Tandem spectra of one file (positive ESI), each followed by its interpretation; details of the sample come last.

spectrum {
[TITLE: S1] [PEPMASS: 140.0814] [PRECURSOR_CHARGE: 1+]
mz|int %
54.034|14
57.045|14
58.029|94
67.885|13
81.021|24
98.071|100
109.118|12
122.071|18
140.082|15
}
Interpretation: Ion C6H10N3O+, likely [M+H]+ of C6H9N3O; structure open. Likely class: Organonitrogen compounds. Estimated probability 0.93. RT 17.2 min. CE 40.
Annotated peaks: 54.034 C3H4N+; 57.045 C2H5N2+; 58.029 C2H4NO+; 81.021 C4H3NO+•; 98.071 C4H8N3+; 122.071 C6H8N3+; 140.082 precursor

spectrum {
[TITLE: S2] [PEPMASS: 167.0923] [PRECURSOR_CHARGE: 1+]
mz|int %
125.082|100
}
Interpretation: Ion C7H11N4O+, likely [M+H]+ of C7H10N4O; structure open. Estimated probability 0.92. RT 17.2 min. CE 40.
Annotated peaks: 125.082 C5H9N4+

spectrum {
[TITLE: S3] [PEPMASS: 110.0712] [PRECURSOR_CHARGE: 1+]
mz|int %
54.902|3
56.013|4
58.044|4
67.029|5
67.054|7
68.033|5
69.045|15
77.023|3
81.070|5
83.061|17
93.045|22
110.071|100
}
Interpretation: Composition C5H8N3+; not identified further. Estimated probability 1.00. RT 17.2 min. CE 40.
Annotated peaks: 67.029 C3H3N2+; 69.045 C3H5N2+; 83.061 C4H7N2+; 93.045 C5H5N2+; 110.071 precursor

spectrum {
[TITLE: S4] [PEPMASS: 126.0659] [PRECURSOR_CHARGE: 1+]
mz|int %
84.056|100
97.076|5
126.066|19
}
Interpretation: Ion C5H8N3O+, likely [M+H]+ of C5H7N3O; structure open. Estimated probability 0.96. RT 17.2 min. CE 40.
Annotated peaks: 84.056 C3H6N3+; 126.066 precursor

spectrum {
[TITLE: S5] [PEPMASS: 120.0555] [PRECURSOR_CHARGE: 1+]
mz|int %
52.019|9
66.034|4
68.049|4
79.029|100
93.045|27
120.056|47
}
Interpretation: Composition C6H6N3+; not identified further. Estimated probability 1.00. RT 17.2 min. CE 40.
Annotated peaks: 52.019 C3H2N+; 66.034 C4H4N+; 79.029 C4H3N2+; 93.045 C5H5N2+; 120.056 precursor

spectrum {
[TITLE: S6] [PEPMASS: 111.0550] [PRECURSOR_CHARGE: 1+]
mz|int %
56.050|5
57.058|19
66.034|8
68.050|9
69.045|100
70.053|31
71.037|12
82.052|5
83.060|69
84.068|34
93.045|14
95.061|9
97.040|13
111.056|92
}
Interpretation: Composition C5H7N2O+; not identified further. Estimated probability 1.00. RT 17.2 min. CE 40.
Annotated peaks: 56.050 C3H6N+; 66.034 C4H4N+; 68.050 C4H6N+; 69.045 C3H5N2+; 83.060 C4H7N2+; 93.045 C5H5N2+; 97.040 C4H5N2O+; 111.056 precursor
Chance of each structure: 1-methylpyrimidin-1-ium-5-ol, C[n+]1cncc(O)c1 as [M]+, p=0.08; 4-methyl-1H-pyrazin-4-ium-2-one, C[n+]1ccnc([O-])c1 as [M]+, p=0.05; none of these, p=0.87

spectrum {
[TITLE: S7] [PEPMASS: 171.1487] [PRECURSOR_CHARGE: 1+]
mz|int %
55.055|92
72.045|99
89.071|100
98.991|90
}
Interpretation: Ion C9H19N2O+, likely [M+H]+ of C9H18N2O; structure open. Estimated probability 0.98. RT 17.3 min. CE 40.
Annotated peaks: 55.055 C4H7+; 72.045 C3H6NO+; 89.071 C3H9N2O+
Chance of each structure for C9H18N2O [M+H]+: 3-Cyclohexyl-1,1-dimethylurea, CN(C)C(=O)NC1CCCCC1, p=0.12; N,N,4,4,6-pentamethyl-5,6-dihydro-1,3-oxazin-2-amine, CC1CC(C)(C)N=C(N(C)C)O1, p=0.03; none of these, p=0.85

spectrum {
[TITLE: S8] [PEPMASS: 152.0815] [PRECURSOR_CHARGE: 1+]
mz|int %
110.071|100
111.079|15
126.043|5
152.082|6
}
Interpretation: Composition C7H10N3O+; not identified further. Estimated probability 1.00. RT 17.3 min. CE 40.
Annotated peaks: 110.071 C5H8N3+; 152.082 precursor

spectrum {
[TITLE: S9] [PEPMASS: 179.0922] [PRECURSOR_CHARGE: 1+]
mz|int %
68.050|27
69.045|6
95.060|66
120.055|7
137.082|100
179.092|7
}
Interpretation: Composition C8H11N4O+; not identified further. Estimated probability 1.00. RT 17.3 min. CE 40.
Annotated peaks: 68.050 C4H6N+; 69.045 C3H5N2+; 95.060 C5H7N2+; 120.055 C6H6N3+; 137.082 C6H9N4+; 179.092 precursor

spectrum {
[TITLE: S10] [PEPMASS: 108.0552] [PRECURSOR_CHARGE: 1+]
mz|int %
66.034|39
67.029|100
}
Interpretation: Composition C5H6N3+; not identified further. Estimated probability 0.97. RT 17.3 min. CE 40.
Annotated peaks: 66.034 C4H4N+; 67.029 C3H3N2+

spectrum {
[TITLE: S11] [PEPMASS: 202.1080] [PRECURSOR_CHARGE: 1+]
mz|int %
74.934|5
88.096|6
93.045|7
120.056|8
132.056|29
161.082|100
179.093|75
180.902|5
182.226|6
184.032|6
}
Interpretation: Composition C10H12N5+; not identified further. Estimated probability 1.00. RT 17.3 min. CE 40.
Annotated peaks: 93.045 C5H5N2+; 120.056 C6H6N3+; 132.056 C7H6N3+; 161.082 C8H9N4+

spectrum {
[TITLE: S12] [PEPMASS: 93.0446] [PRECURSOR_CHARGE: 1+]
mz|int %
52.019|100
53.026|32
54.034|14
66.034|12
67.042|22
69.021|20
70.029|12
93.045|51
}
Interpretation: Composition C5H5N2+; not identified further. Estimated probability 0.98. RT 17.4 min. CE 40.
Annotated peaks: 52.019 C3H2N+; 54.034 C3H4N+; 66.034 C4H4N+; 93.045 precursor

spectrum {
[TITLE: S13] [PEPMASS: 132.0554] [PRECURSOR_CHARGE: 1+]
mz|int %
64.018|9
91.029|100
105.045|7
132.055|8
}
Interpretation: Composition C7H6N3+; not identified further. Estimated probability 1.00. Possibly an in-source product of S11. RT 17.4 min. CE 40.
Annotated peaks: 64.018 C4H2N+; 91.029 C5H3N2+; 105.045 C6H5N2+; 132.055 precursor

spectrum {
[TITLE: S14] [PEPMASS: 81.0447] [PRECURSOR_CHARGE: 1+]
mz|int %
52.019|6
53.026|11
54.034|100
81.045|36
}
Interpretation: Ion C4H5N2+, likely [M+H]+ of C4H4N2; structure open. Estimated probability 0.93. RT 17.4 min. CE 40.
Annotated peaks: 52.019 C3H2N+; 54.034 C3H4N+; 81.045 precursor
Chance of each structure for C4H4N2 [M+H]+: Pyrazine, c1cnccn1, p=0.27; Pyrimidine, c1cncnc1, p=0.08; Pyridazine, c1ccnnc1, p=0.07; cyclobut-3-ene-1,2-diimine, N=c1ccc1=N, p=0.05; none of these, p=0.53

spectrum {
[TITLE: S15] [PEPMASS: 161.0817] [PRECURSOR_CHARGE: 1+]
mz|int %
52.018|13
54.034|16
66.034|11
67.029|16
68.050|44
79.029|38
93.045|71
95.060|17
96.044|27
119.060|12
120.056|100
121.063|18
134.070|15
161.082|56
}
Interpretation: Composition C8H9N4+; not identified further. Estimated probability 1.00. RT 17.4 min. CE 40.
Annotated peaks: 52.018 C3H2N+; 54.034 C3H4N+; 66.034 C4H4N+; 67.029 C3H3N2+; 68.050 C4H6N+; 79.029 C4H3N2+; 93.045 C5H5N2+; 95.060 C5H7N2+; 119.060 C7H7N2+; 120.056 C6H6N3+; 121.063 C6H7N3+•; 134.070 C7H8N3+; 161.082 precursor

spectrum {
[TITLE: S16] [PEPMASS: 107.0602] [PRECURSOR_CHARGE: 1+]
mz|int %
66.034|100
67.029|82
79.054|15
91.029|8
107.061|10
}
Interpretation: Composition C6H7N2+; not identified further. Estimated probability 1.00. RT 17.4 min. CE 40.
Annotated peaks: 66.034 C4H4N+; 67.029 C3H3N2+; 91.029 C5H3N2+; 107.061 precursor

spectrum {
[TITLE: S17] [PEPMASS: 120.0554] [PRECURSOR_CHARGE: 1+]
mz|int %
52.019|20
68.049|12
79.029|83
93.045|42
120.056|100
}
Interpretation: Composition C6H6N3+; not identified further. Estimated probability 1.00. RT 17.4 min. CE 40.
Annotated peaks: 52.019 C3H2N+; 79.029 C4H3N2+; 93.045 C5H5N2+; 120.056 precursor

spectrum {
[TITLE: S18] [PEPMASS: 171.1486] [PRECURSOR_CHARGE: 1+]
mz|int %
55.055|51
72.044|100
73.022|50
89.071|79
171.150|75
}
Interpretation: Ion C9H19N2O+, likely [M+H]+ of C9H18N2O; structure open. Estimated probability 0.94. RT 17.4 min. CE 40.
Annotated peaks: 55.055 C4H7+; 72.044 C3H6NO+; 89.071 C3H9N2O+; 171.150 precursor
Chance of each structure for C9H18N2O [M+H]+: 3-Cyclohexyl-1,1-dimethylurea, CN(C)C(=O)NC1CCCCC1, p=0.47; N,N,4,4,6-pentamethyl-5,6-dihydro-1,3-oxazin-2-amine, CC1CC(C)(C)N=C(N(C)C)O1, p=0.07; none of these, p=0.46

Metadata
Species: Canis lupus familiaris
MS platform: Thermo Q Exactive Orbitrap
Material: serum
Sample: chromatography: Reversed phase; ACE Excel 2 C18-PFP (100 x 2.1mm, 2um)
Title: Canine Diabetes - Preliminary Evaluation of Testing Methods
